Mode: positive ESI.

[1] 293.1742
69.0702 <13> C5H9+
81.0700 <24> C6H9+
93.0699 <13> C7H9+
95.0493 <15> C6H7O+
95.0856 <23> C7H11+
105.0701 <13> C8H9+
107.0855 <24> C8H11+
109.1012 <16> C8H13+
119.0854 <12> C9H11+
133.1011 <12> C10H13+
147.0437 <17> C9H7O2+
151.1119 <34> C10H15O+
219.1733 <13> C15H23O+
229.1588 <32> C16H21O+
247.1691 <100> C16H23O2+
248.1727 <19>
275.2000 <25>
293.1727 <15> C17H25O4+ precursor
Composition C17H25O4+; not identified further. (p = 0.99). Eluted at 209 s.

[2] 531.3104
86.0965 <5> C5H12N+
95.0856 <7> C7H11+
107.0854 <5> C8H11+
110.0713 <5>
126.0219 <100> C2H8NO3S+
140.0680 <5>
159.1169 <7> C12H15+
317.2247 <5>
335.2362 <19>
336.2400 <5>
353.2464 <12>
371.2567 <10> C24H35O3+
398.3065 <5> C23H44NO2S+
460.2517 <9> C26H38NO4S+
478.2618 <17> C26H40NO5S+
479.2651 <6>
496.2717 <30> C26H42NO6S+
497.2749 <10>
Ion formula probably C26H47N2O7S+. Class: Steroids and steroid derivatives. (p = 0.67). Eluted at 200 s.
Ranked candidates for C26H43NO7S [M+NH4]+: 14% CC(CCC(=O)NCCS(=O)(=O)O)C1CCC2C3C(=O)C(O)C4CC(O)CCC4(C)C3CCC12C (in silico); 86% none of these

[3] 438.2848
60.0812 <22> C3H10N+
81.0701 <6> C6H9+
85.0285 <100> C4H5O2+
93.0698 <6> C7H9+
95.0855 <8> C7H11+
107.0857 <6> C8H11+
109.1012 <6> C8H13+
119.0855 <7> C9H11+
121.1010 <7> C9H13+
123.0439 <54> C7H7O2+
142.0261 <9>
163.0753 <8> C10H11O2+
179.0339 <15> C9H7O4+
235.0961 <8> C13H15O4+
277.1789 <39> C17H25O3+
278.1814 <6>
379.2104 <9> C21H31O6+
438.2857 <77> C24H40NO6+ precursor
acylcarnitine; CAR 17:4;O2; C24H39NO6; [M+H]+. The places of the oxygens and of any double bond are not determined. Eluted at 219 s.

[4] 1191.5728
69.0338 <14> C4H5O+
81.0337 <10> C5H5O+
85.0285 <39> C4H5O2+
97.0284 <27> C5H5O2+
99.0441 <8> C5H7O2+
109.0284 <85> C6H5O2+
127.0389 <100> C6H7O3+
139.0389 <7> C7H7O3+
141.0180 <25> C6H5O4+
145.0495 <12> C6H9O4+
163.0598 <7> C6H11O5+
169.0494 <23> C8H9O4+
187.0599 <53> C8H11O5+
229.0704 <21> C10H13O6+
247.0809 <58> C10H15O7+
421.3460 <9> C30H45O+
439.3564 <10> C30H47O2+
457.3683 <6> C30H49O3+
Composition C57H91O26+; not identified further. Class: Organooxygen compounds. (p = 0.98). Eluted at 206 s.

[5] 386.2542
60.0812 <28> C3H10N+
81.0699 <20> C6H9+
85.0285 <85> C4H5O2+
93.0699 <18> C7H9+
95.0855 <22> C7H11+
105.0698 <14> C8H9+
119.0855 <17> C9H11+
121.1012 <28> C9H13+
130.0498 <14> C5H8NO3+
133.1010 <16> C10H13+
145.1010 <15> C11H13+
161.1324 <25> C12H17+
171.1170 <21> C13H15+
189.1276 <27> C13H17O+
207.1378 <32> C13H19O2+
351.2304 <23>
369.2416 <24>
386.2534 <100> C20H36NO6+ precursor
Level 3: CAR 13:2;O2 | C20H35NO6 | [M+H]+. Only the carbons, unsaturation and extra oxygens of the chain are known. Eluted at 201 s.

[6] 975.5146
85.0285 <63> C4H5O2+
91.0389 <35> C3H7O3+
95.0855 <43> C7H11+
97.0284 <29> C5H5O2+
109.1011 <39> C8H13+
121.1011 <23> C9H13+
127.0389 <39> C6H7O3+
135.1167 <30> C10H15+
141.0181 <100> C6H5O4+
145.0495 <52> C6H9O4+
149.1325 <32> C11H17+
159.0288 <22> C6H7O5+
163.0600 <47> C6H11O5+
189.1636 <26> C14H21+
203.1793 <26> C15H23+
421.3463 <39> C30H45O+
439.3568 <60> C30H47O2+
457.3672 <56> C30H49O3+
Composition C48H79O20+; not identified further. (p = 1.00). Eluted at 201 s.

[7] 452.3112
62.0605 <4> C2H8NO+
67.0544 <2>
69.0702 <2> C5H9+
81.0701 <4> C6H9+
83.0604 <2> C4H7N2+
95.0603 <7> C5H7N2+
95.0855 <4> C7H11+
107.0855 <3> C8H11+
109.1013 <3> C8H13+
110.0712 <52> C5H8N3+
111.0745 <2>
112.0869 <5> C5H10N3+
121.1011 <2> C9H13+
156.0768 <29> C6H10N3O2+
406.3062 <17> C23H40N3O3+
407.3096 <5>
408.3238 <2> C23H42N3O3+
452.3117 <100> C24H42N3O5+ precursor
Likely formula C24H41N3O5 ([M+H]+, ion C24H42N3O5+). Class: Carboxylic acids and derivatives. (p = 0.89). Eluted at 207 s.
Ranked candidates for C24H41N3O5 [M+H]+: 9% O=C(O)CCCCCCCCCCCCCCCCC(=O)NC(Cc1cnc[nH]1)C(=O)O (in silico); 5% O=C(CCCCCCCC1OC1CCCCCCCCO)NC(Cc1cnc[nH]1)C(=O)O (in silico); 86% none of these

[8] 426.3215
81.0699 <3> C6H9+
84.0809 <5>
107.0855 <4> C8H11+
133.1010 <3> C10H13+
145.1012 <5> C11H13+
147.1167 <4> C11H15+
159.1168 <6> C12H15+
199.1479 <4> C15H19+
213.1636 <7> C16H21+
227.1433 <4> C16H19O+
227.1791 <3> C17H23+
245.1535 <6>
319.2415 <5>
337.2523 <7> C24H33O+
355.2632 <100> C24H35O2+
356.2664 <30>
373.2737 <31> C24H37O3+
374.2771 <9>
[M+NH4]+, C24H40O5, O=C(O)CCC(C)C1CCC2C3C(O)CC4CC(O)CCC4(C)C3CC(O)C12C, cholic acid [level 2]. (Lipids and lipid-like molecules / Steroids and steroid derivatives). Eluted at 220 s.

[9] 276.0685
81.0700 <11> C6H9+
95.0856 <12>
119.0855 <12> C9H11+
133.1011 <12>
200.0289 <68> C12H8OS+•
201.0341 <16>
202.0085 <15> C11H6O2S+•
202.0322 <24> C11H8NOS+
216.0242 <19> C12H8O2S+•
216.0480 <24> C12H10NOS+
217.0318 <100> C12H9O2S+
218.0373 <25>
231.0474 <85> C13H11O2S+
232.0505 <14>
244.0424 <61> C13H10NO2S+
245.0477 <13>
259.0422 <33> C14H11O3S+
276.0686 <55> C14H14NO3S+ precursor
Composition C14H14NO3S+; not identified further. (p = 0.90). Eluted at 218 s.

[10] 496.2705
70.0654 <7> C4H8N+
81.0701 <6> C6H9+
84.0809 <10> C5H10N+
86.0965 <11> C5H12N+
93.0699 <8> C7H9+
95.0854 <8> C7H11+
104.1070 <16> C5H14NO+
107.0853 <7> C8H11+
126.0219 <100> C2H8NO3S+
130.0651 <93> C9H8N+
131.0689 <11>
133.1009 <6> C10H13+
145.1011 <6> C11H13+
147.1167 <6> C11H15+
159.1168 <7> C12H15+
184.0733 <29> C9H12O4+•
335.2368 <9> C24H31O+
353.2476 <6> C24H33O2+
Composition C26H42NO6S+; not identified further. Class: Steroids and steroid derivatives. (p = 1.00). Eluted at 202 s.

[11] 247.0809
69.0338 <28> C4H5O+
81.0336 <19> C5H5O+
85.0285 <61> C4H5O2+
97.0284 <17> C5H5O2+
99.0440 <9> C5H7O2+
103.0389 <10> C4H7O3+
109.0284 <51> C6H5O2+
124.0869 <33>
127.0389 <100> C6H7O3+
128.0423 <7>
145.0494 <6> C6H9O4+
169.0495 <9> C8H9O4+
187.0600 <10> C8H11O5+
204.0475 <4>
205.0859 <33>
206.0892 <6>
212.0708 <6>
228.0479 <9>
Composition C10H15O7+; not identified further. (p = 1.00). Eluted at 198 s.
Ranked candidates: 9% CC(=O)OC1C2COC(O2)C(OC(C)=O)C1O as [M+H]+; 5% cellulose acetate, CC(=O)OCC1OC(O)C(OC(C)=O)C(O)C1O as [M+H-H2O]+; 4% CC(=O)OC1C2OCC(O2)C(O)C1OC(C)=O as [M+H]+; 4% CC(=O)OCC1OC(O)(COC(C)=O)C(O)C1O as [M+H-H2O]+; 78% none of these

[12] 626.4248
70.0654 <51> C4H8N+
72.0810 <13> C4H10N+
85.0285 <15> C4H5O2+
86.0965 <100> C5H12N+
109.0284 <13> C6H5O2+
115.0866 <69> C5H11N2O+
116.0703 <13> C5H10NO2+
127.0389 <38> C6H7O3+
141.0179 <8> C6H5O4+
157.1339 <27> C8H17N2O+
185.1285 <40> C9H17N2O2+
198.1234 <23> C9H16N3O2+
199.1803 <50> C11H23N2O+
215.1388 <16> C10H19N2O3+
216.1340 <33> C9H18N3O3+
227.1756 <55> C12H23N2O2+
298.2123 <38> C15H28N3O3+
626.4239 <42> C30H56N7O7+ precursor
Likely formula C30H55N7O7 ([M+H]+, ion C30H56N7O7+). Class: Carboxylic acids and derivatives. (p = 0.96). Eluted at 198 s.

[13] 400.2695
60.0812 <22> C3H10N+
67.0545 <7> C5H7+
69.0701 <12> C5H9+
79.0543 <6> C6H7+
81.0700 <14> C6H9+
85.0284 <37> C4H5O2+
93.0698 <9> C7H9+
95.0854 <17> C7H11+
105.0697 <6> C8H9+
109.1011 <6> C8H13+
119.0854 <11> C9H11+
135.1166 <15> C10H15+
144.1018 <8> C7H14NO2+
153.1272 <9> C10H17O+
161.1324 <18> C12H17+
179.1428 <9> C12H19O+
197.1533 <8> C12H21O2+
400.2693 <100> C21H38NO6+ precursor
Lipid: CAR 14:2;O2 (C21H37NO6, [M+H]+). Eluted at 205 s.

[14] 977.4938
213.1635 <5> C16H21+
227.1792 <3>
241.1950 <3>
245.1534 <3>
319.2414 <3>
337.2521 <5> C24H33O+
355.2631 <100> C24H35O2+
356.2663 <21>
373.2736 <75> C24H37O3+
374.2768 <16>
Composition C48H81O16S2+; not identified further. Class: Steroids and steroid derivatives. (p = 1.00). Eluted at 221 s.
Ranked candidates for C24H40O8S [2M+H]+: 13% Cholic acid 3-sulfate, CC(CCC(=O)O)C1CCC2C3C(O)CC4CC(OS(=O)(=O)O)CCC4(C)C3CC(O)C12C; 87% none of these

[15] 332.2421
60.0812 <11> C3H10N+
81.0700 <20> C6H9+
85.0285 <100> C4H5O2+
93.0698 <13> C7H9+
95.0855 <20> C7H11+
107.0854 <10> C8H11+
109.1013 <13> C8H13+
133.1012 <14> C10H13+
145.0497 <12> C6H9O4+
151.1120 <11> C10H15O+
209.1330 <11>
211.1114 <34>
211.1476 <10>
267.1738 <65>
268.1776 <21>
285.1842 <38>
315.1949 <14>
332.2453 <58> C17H34NO5+ precursor
Lipid: CAR 10:0;O (C17H33NO5, [M+H]+). Eluted at 202 s.

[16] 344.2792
57.0703 <29> C4H9+
60.0448 <15> C2H6NO+
69.0702 <18> C5H9+
81.0700 <25> C6H9+
82.0652 <55> C5H8N+
83.0856 <16> C6H11+
91.0542 <13> C7H7+
93.0698 <21> C7H9+
94.0650 <16> C6H8N+
95.0854 <17> C7H11+
97.1011 <19> C7H13+
107.0854 <15> C8H11+
109.1011 <14> C8H13+
112.0757 <15> C6H10NO+
119.0854 <14> C9H11+
290.2469 <16> C19H32NO+
308.2574 <100> C19H34NO2+
309.2605 <25>
Composition C19H38NO4+; not identified further. (p = 0.99). Eluted at 197 s.

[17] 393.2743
67.0545 <8> C5H7+
70.0654 <100> C4H8N+
79.0545 <10> C6H7+
81.0699 <10> C6H9+
87.0917 <41> C4H11N2+
88.0757 <17> C4H10NO+
93.0699 <10> C7H9+
95.0855 <9> C7H11+
107.0854 <13> C8H11+
109.1011 <9> C8H13+
121.1011 <13> C9H13+
243.1741 <10> C17H23O+
328.2268 <13> C21H30NO2+
346.0308 <8>
357.2535 <32> C22H33N2O2+
375.2637 <43> C22H35N2O3+
376.2678 <12>
393.2753 <24> C22H37N2O4+ precursor
Likely formula C22H36N2O4 ([M+H]+, ion C22H37N2O4+). (p = 0.85). Eluted at 214 s.

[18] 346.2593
67.0546 <40> C5H7+
69.0702 <25> C5H9+
81.0700 <52> C6H9+
93.0699 <32> C7H9+
95.0855 <31> C7H11+
97.1012 <22> C7H13+
107.0855 <49> C8H11+
109.1012 <53> C8H13+
121.1011 <20> C9H13+
125.0960 <29> C8H13O+
133.1011 <33> C10H13+
149.1325 <31> C11H17+
155.1066 <42> C9H15O2+
159.1168 <23> C12H15+
173.1174 <100> C9H17O3+
195.1378 <58>
213.1483 <25> C12H21O3+
275.2001 <79> C18H27O2+
Likely formula C18H32O5 ([M+NH4]+, ion C18H36NO5+). Class: Fatty Acyls. (p = 0.99). Eluted at 215 s.

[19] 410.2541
60.0812 <23> C3H10N+
85.0285 <100> C4H5O2+
86.0318 <4>
100.0757 <4> C5H10NO+
123.0440 <35> C7H7O2+
144.1019 <6> C7H14NO2+
149.0597 <11> C9H9O2+
163.0753 <11> C10H11O2+
221.1536 <4> C14H21O2+
249.1483 <40> C15H21O3+
250.1516 <6>
267.1585 <4> C15H23O4+
351.1799 <9> C19H27O6+
410.2537 <72> C22H36NO6+ precursor
Lipid: CAR 15:4;O2 (C22H35NO6, [M+H]+). Only the carbons, unsaturation and extra oxygens of the chain are known. Eluted at 192 s.

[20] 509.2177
184.0732 <14> C9H12O4+•
411.2504 <100> C24H36NaO4+
412.2538 <30>
429.2609 <55> C24H38NaO5+
430.2641 <15>
Likely formula C24H38O8S ([M+Na]+, ion C24H38NaO8S+). Class: Steroids and steroid derivatives. (p = 0.99). Eluted at 217 s.
Ranked candidates for C24H38O8S [M+Na]+: 13% CC(CCC(=O)O)C1CCC2C3C(O)CC4CC(OS(=O)(=O)O)CCC4(C)C3CC(=O)C12C (in silico); 13% CC(CCC(=O)O)C1CCC2C3C(OS(=O)(=O)O)CC4CC(=O)CCC4(C)C3CC(O)C12C; 3% CC(CCC(=O)O)C1CCC2C3C(=O)CC4CC(O)CCC4(C)C3CC(OS(=O)(=O)O)C12C (in silico); 71% none of these

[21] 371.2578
95.0855 <7> C7H11+
101.0597 <7> C5H9O2+
107.0855 <6> C8H11+
119.0856 <5> C9H11+
145.1011 <8> C11H13+
147.1166 <4> C11H15+
157.1012 <6> C12H13+
159.1168 <9> C12H15+
197.1325 <7> C15H17+
211.1480 <6> C16H19+
225.1637 <5> C17H21+
245.1533 <5> C16H21O2+
252.1866 <5> C19H24+•
259.1689 <7> C17H23O2+
335.2368 <17> C24H31O+
353.2475 <44> C24H33O2+
354.2509 <14>
371.2581 <100> C24H35O3+ precursor
Composition C24H35O3+; not identified further. Class: Steroids and steroid derivatives. May be an in-source fragment. (p = 1.00). Eluted at 218 s.

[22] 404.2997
60.0812 <21> C3H10N+
81.0700 <21> C6H9+
85.0285 <60> C4H5O2+
95.0855 <28> C7H11+
97.0647 <9> C6H9O+
97.1012 <11> C7H13+
109.1012 <21> C8H13+
123.1167 <15> C9H15+
133.1011 <9> C10H13+
189.1636 <16> C14H21+
197.1323 <14> C15H17+
197.1898 <19> C13H25O+
207.1743 <14> C14H23O+
228.0477 <12>
321.2209 <11>
349.2160 <9>
367.2267 <12>
404.3004 <100> C21H42NO6+ precursor
[M+H]+ of CAR 14:0;O2, C21H41NO6 (rule-based lipid annotation). Eluted at 217 s.

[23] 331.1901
60.0812 <13>
76.0218 <6>
81.0700 <10> C6H9+
85.0285 <100> C4H5O2+
93.0698 <6> C7H9+
95.0855 <14> C7H11+
103.0389 <5> C4H7O3+
109.1012 <9> C8H13+
118.0320 <5>
122.0269 <54>
123.1167 <14> C9H15+
135.1167 <6> C10H15+
145.0495 <10> C6H9O4+
146.0267 <8>
151.1117 <17> C10H15O+
153.1276 <6> C10H17O+
164.0376 <31>
267.1733 <8> C19H23O+
Composition C20H27O4+; not identified further. (p = 0.94). Eluted at 198 s.

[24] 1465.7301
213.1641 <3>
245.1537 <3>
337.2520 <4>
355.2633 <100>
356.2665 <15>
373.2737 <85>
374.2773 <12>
No annotation. Eluted at 222 s.

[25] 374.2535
60.0812 <24> C3H10N+
81.0700 <8> C6H9+
85.0285 <100> C4H5O2+
93.0698 <5> C7H9+
95.0855 <6> C7H11+
107.0854 <5> C8H11+
109.1011 <5> C8H13+
121.1011 <5> C9H13+
144.1021 <5> C7H14NO2+
149.1324 <21> C11H17+
167.1430 <16> C11H19O+
213.1479 <5> C12H21O3+
231.1590 <47> C12H23O4+
232.1622 <6>
269.1740 <7> C15H25O4+
297.1689 <5> C16H25O5+
315.1794 <8> C16H27O6+
374.2537 <92> C19H36NO6+ precursor
Fragments are those of a acylcarnitine. Mass fits CAR 12:1;O2, C19H35NO6, as [M+H]+. The places of the oxygens and of any double bond are not determined. Eluted at 195 s.

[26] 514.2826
84.0809 <6> C5H10N+
93.0699 <8> C7H9+
95.0856 <7> C7H11+
121.1014 <7> C9H13+
126.0218 <100> C2H8NO3S+
130.0651 <14> C9H8N+
131.0685 <7>
138.0214 <9> C3H8NO3S+
140.0682 <13>
159.1167 <8> C12H15+
335.2369 <19> C24H31O+
353.2476 <16> C24H33O2+
371.2577 <8> C24H35O3+
460.2525 <12> C26H38NO4S+
478.2617 <16> C26H40NO5S+
496.2722 <30> C26H42NO6S+
497.2780 <9>
514.2824 <39> C26H44NO7S+ precursor
Likely formula C26H43NO7S ([M+H]+, ion C26H44NO7S+). Class: Steroids and steroid derivatives. (p = 0.89). Eluted at 201 s.
Ranked candidates for C26H43NO7S [M+H]+: 6% CC(CCC(=O)NCCS(=O)(=O)O)C1CCC2C3C(=O)C(O)C4CC(O)CCC4(C)C3CCC12C (in silico); 6% 7-oxo-taurodeoxycholate, CC(CCC(=O)NCCS(=O)(=O)O)C1CCC2C3C(=O)CC4CC(O)CCC4(C)C3CC(O)C12C; 88% none of these

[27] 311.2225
67.0546 <25> C5H7+
69.0702 <15> C5H9+
81.0700 <45> C6H9+
85.0285 <100> C4H5O2+
93.0699 <21> C7H9+
95.0855 <33> C7H11+
107.0855 <18> C8H11+
109.1011 <28> C8H13+
121.1011 <26> C9H13+
133.1011 <21> C10H13+
147.1167 <15> C11H15+
151.1118 <21> C10H15O+
153.0909 <16> C9H13O2+
169.1224 <18> C10H17O2+
253.1432 <34> C14H21O4+
275.1998 <58> C18H27O2+
293.2104 <92> C18H29O3+
294.2139 <22>
Composition C18H31O4+; not identified further. (p = 0.99). Eluted at 219 s.

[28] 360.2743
60.0813 <13> C3H10N+
81.0700 <8> C6H9+
83.0858 <4> C6H11+
84.0807 <5> C5H10N+
85.0285 <100> C4H5O2+
86.0318 <4>
93.0698 <6> C7H9+
95.0854 <10> C7H11+
107.0855 <5> C8H11+
109.0645 <4> C7H9O+
109.1010 <6> C8H13+
111.0805 <4>
121.0647 <4>
121.1013 <6> C9H13+
163.1482 <8> C12H19+
181.1584 <5> C12H21O+
283.1896 <10> C16H27O4+
360.2751 <48> C19H38NO5+ precursor
acylcarnitine; CAR 12:0;O; C19H37NO5; [M+H]+. Eluted at 209 s.

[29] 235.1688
93.0699 <6> C7H9+
217.1588 <100> C15H21O+
218.1623 <17>
235.1692 <32> C15H23O2+ precursor
Composition C15H23O2+; not identified further. (p = 1.00). Eluted at 216 s.

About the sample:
Species: Mus musculus
Acquired on: Q Exactive
Study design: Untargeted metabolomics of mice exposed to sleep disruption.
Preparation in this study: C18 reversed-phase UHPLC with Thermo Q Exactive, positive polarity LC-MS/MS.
Sample metadata: treatment: sleep disruption (group not specified); method: C18 reversed-phase UHPLC, positive mode, Q Exactive; strain: C57BL/6N
Title: ONR MouseStudy
